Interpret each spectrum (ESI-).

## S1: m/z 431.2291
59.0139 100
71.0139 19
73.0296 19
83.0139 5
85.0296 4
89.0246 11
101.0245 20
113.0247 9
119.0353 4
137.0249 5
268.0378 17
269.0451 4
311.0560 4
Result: Peaks explained: 113.0247 C5H5O3-, 101.0245 C4H5O3-, 89.0246 C3H5O3-, 73.0296 C3H5O2-, 71.0139 C3H3O2-, 59.0139 C2H3O2-. The ion is C21H35O9-. Estimated probability 1.00. Collision energy 27.5.

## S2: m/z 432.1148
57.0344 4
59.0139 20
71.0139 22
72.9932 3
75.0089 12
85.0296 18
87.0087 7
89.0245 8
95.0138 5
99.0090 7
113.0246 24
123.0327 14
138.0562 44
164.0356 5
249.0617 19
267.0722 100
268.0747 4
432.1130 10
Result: Main product ions: 267.0722 C9H15O9-, 138.0562 C7H8NO2-. Tentative composition C17H22NO12-. Estimated probability 0.51. Collision energy 27.5.

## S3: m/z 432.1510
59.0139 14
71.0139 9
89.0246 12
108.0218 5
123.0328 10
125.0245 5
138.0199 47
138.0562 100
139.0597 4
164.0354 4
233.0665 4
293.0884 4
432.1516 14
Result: Fragments: 138.0562 C7H8NO2-, 138.0199 C6H4NO3-, 125.0245 C6H5O3-, 89.0246 C3H5O3-, 71.0139 C3H3O2-, 59.0139 C2H3O2-. Ion C18H26NO11-, likely [M-H]- of C18H27NO11; structure open. Estimated probability 0.97. Collision energy 27.5.

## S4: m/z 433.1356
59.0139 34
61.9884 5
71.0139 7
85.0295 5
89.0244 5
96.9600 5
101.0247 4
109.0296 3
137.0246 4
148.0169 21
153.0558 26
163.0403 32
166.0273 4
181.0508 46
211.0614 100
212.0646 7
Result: Assigned ions: 211.0614 C10H11O5-, 181.0508 C9H9O4-. The ion is C18H25O12-. Estimated probability 0.99. Collision energy 27.5.

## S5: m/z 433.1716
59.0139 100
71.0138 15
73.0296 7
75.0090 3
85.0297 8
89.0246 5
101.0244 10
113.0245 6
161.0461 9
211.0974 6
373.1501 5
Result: Main product ions: 161.0461 C6H9O5-, 101.0244 C4H5O3-, 85.0297 C4H5O2-, 73.0296 C3H5O2-, 71.0138 C3H3O2-, 59.0139 C2H3O2-. The ion is C19H29O11-. Estimated probability 1.00. Collision energy 27.5.

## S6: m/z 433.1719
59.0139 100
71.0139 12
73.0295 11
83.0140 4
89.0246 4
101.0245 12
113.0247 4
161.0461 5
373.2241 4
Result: Fragment formulas: 161.0461 C6H9O5-, 113.0247 C5H5O3-, 101.0245 C4H5O3-, 73.0295 C3H5O2-, 71.0139 C3H3O2-, 59.0139 C2H3O2-. The ion is C19H29O11-. Estimated probability 1.00. Collision energy 27.5.

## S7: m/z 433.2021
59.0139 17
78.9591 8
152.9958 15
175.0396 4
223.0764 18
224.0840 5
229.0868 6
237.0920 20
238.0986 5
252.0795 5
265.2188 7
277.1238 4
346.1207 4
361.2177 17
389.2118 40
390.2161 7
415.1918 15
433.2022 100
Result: Assigned ions: 389.2118 C26H29O3-, 237.0920 C16H13O2-, 223.0764 C15H11O2-, 59.0139 C2H3O2-. Ion C27H29O5-, likely [M-H]- of C27H30O5; structure open. Estimated probability 0.98. Collision energy 27.5.

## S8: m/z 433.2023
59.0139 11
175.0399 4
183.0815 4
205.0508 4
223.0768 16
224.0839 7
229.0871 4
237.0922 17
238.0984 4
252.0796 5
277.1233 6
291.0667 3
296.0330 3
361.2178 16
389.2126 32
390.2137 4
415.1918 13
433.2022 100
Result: Peaks explained: 389.2126 C26H29O3-, 237.0922 C16H13O2-, 223.0768 C15H11O2-. Ion C27H29O5-, likely [M-H]- of C27H30O5; structure open. Estimated probability 0.99. Collision energy 27.5.

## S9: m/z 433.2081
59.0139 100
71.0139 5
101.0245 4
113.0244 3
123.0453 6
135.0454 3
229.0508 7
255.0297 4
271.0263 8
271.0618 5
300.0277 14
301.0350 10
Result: Assigned ions: 229.0508 C13H9O4-, 123.0453 C7H7O2-, 71.0139 C3H3O2-, 59.0139 C2H3O2-. The ion is C20H33O10-. Estimated probability 0.98. Collision energy 27.5.

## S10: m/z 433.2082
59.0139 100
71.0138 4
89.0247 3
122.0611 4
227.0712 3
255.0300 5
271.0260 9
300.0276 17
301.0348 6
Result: Peaks explained: 71.0138 C3H3O2-, 59.0139 C2H3O2-. The ion is C20H33O10-. Estimated probability 0.98. Collision energy 27.5.

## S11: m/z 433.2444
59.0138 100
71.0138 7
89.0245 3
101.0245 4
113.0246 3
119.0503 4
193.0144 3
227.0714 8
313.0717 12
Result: Peaks explained: 227.0714 C14H11O3-, 101.0245 C4H5O3-, 71.0138 C3H3O2-, 59.0138 C2H3O2-. The ion is C21H37O9-. Estimated probability 0.99. Collision energy 27.5.

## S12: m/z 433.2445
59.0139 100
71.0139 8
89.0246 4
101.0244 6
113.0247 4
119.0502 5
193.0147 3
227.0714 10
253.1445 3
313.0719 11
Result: Assigned ions: 227.0714 C14H11O3-, 59.0139 C2H3O2-. The ion is C21H37O9-. Estimated probability 0.99. Collision energy 27.5.

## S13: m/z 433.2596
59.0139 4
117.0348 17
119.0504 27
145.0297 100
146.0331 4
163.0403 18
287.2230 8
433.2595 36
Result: Peaks explained: 163.0403 C9H7O3-, 145.0297 C9H5O2-, 119.0504 C8H7O-. Ion C25H37O6-, likely [M-H]- of C25H38O6; structure open. Estimated probability 0.99. Collision energy 27.5.
Possible structures for C25H38O6 [M-H]- (probability): O=C(O)CCCCCCCC(O)CCCCCCCOC(=O)C=Cc1ccc(O)cc1 (in silico), p=0.04 | O=C(O)CCCCCCCCC(O)CCCCCCOC(=O)C=Cc1ccc(O)cc1 (in silico), p=0.04 | O=C(O)CCCCCCCCC(CCCCCCO)OC(=O)C=Cc1ccc(O)cc1 (in silico), p=0.03 | other, p=0.89

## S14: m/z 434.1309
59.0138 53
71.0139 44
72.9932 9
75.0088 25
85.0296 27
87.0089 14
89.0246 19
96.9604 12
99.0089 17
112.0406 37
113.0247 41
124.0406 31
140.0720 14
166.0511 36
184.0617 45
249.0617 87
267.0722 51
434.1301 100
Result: Main product ions: 249.0617 C9H13O8-, 59.0138 C2H3O2-. The ion is C17H24NO12-. Estimated probability 1.00. Collision energy 27.5.

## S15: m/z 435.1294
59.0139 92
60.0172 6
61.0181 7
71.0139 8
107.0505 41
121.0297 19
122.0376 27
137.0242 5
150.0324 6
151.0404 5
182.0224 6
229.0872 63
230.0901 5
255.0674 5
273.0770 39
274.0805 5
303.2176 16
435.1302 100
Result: Fragments: 273.0770 C15H13O5-, 229.0872 C14H13O3-, 107.0505 C7H7O-, 59.0139 C2H3O2-. Ion C21H23O10-, likely [M-H]- of C21H24O10; structure open. Class: Stilbenes. Estimated probability 0.98. Collision energy 27.5.
Possible structures for C21H24O10 [M-H]- (probability): O=C(O)c1c(O)cccc1CCc1ccc(O)c(OC2OC(CO)C(O)C(O)C2O)c1, p=0.20 | other, p=0.80

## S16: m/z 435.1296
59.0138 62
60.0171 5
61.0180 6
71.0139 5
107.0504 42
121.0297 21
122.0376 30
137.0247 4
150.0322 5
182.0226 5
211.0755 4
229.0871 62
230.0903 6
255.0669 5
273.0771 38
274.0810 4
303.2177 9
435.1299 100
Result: Main product ions: 273.0771 C15H13O5-, 229.0871 C14H13O3-, 121.0297 C7H5O2-, 107.0504 C7H7O-, 71.0139 C3H3O2-, 59.0138 C2H3O2-. Ion C21H23O10-, likely [M-H]- of C21H24O10; structure open. Estimated probability 0.99. Collision energy 27.5.
Possible structures for C21H24O10 [M-H]- (probability): O=C(O)c1c(O)cccc1CCc1ccc(O)c(OC2OC(CO)C(O)C(O)C2O)c1, p=0.20 | other, p=0.80

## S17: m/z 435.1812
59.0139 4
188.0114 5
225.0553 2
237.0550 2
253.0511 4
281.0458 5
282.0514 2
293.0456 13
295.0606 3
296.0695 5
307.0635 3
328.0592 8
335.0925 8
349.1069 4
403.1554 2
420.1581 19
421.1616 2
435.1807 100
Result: Ion C26H27O6-, likely [M-H]- of C26H28O6; structure open. Estimated probability 0.99. Collision energy 27.5.

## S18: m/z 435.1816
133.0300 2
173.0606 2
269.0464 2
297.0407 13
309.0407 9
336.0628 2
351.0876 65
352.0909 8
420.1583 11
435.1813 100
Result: Ion C26H27O6-, likely [M-H]- of C26H28O6; structure open. Estimated probability 0.99. Collision energy 27.5.
Possible structures for C26H28O6 [M-H]- (probability): COc1ccc(-c2coc3c(CC=C(C)CCC=C(C)C)c(O)cc(O)c3c2=O)cc1O, p=0.21 | COc1cc(-c2coc3c(CC=C(C)CCC=C(C)C)c(O)cc(O)c3c2=O)ccc1O (in silico), p=0.07 | COc1ccc(-c2coc3cc(O)c(CC=C(C)CCC=C(C)C)c(O)c3c2=O)cc1O, p=0.05 | other, p=0.67

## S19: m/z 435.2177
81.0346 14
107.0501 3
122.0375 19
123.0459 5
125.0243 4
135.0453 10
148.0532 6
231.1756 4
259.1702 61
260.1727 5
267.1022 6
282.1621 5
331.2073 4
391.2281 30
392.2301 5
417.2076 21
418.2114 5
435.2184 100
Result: Main product ions: 391.2281 C26H31O3-, 259.1702 C17H23O2-. Ion C27H31O5-, likely [M-H]- of C27H32O5; structure open. Estimated probability 0.97. Collision energy 27.5.
Possible structures for C27H32O5 [M-H]- (probability): CC(C)=CCCC(C)=CCc1c(O)cc(CC(=O)CCc2ccccc2)c(C(=O)O)c1O (in silico), p=0.13 | other, p=0.87

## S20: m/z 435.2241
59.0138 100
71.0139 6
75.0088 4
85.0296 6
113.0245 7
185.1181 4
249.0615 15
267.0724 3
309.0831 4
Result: Peaks explained: 249.0615 C9H13O8-, 113.0245 C5H5O3-, 85.0296 C4H5O2-, 75.0088 C2H3O3-, 71.0139 C3H3O2-, 59.0138 C2H3O2-. Level 4: C20H36O10 | [M-H]-. Collision energy 27.5.

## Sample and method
Source given for the study: Amorpha fruticosa
Acquired on: Q Exactive
Dataset: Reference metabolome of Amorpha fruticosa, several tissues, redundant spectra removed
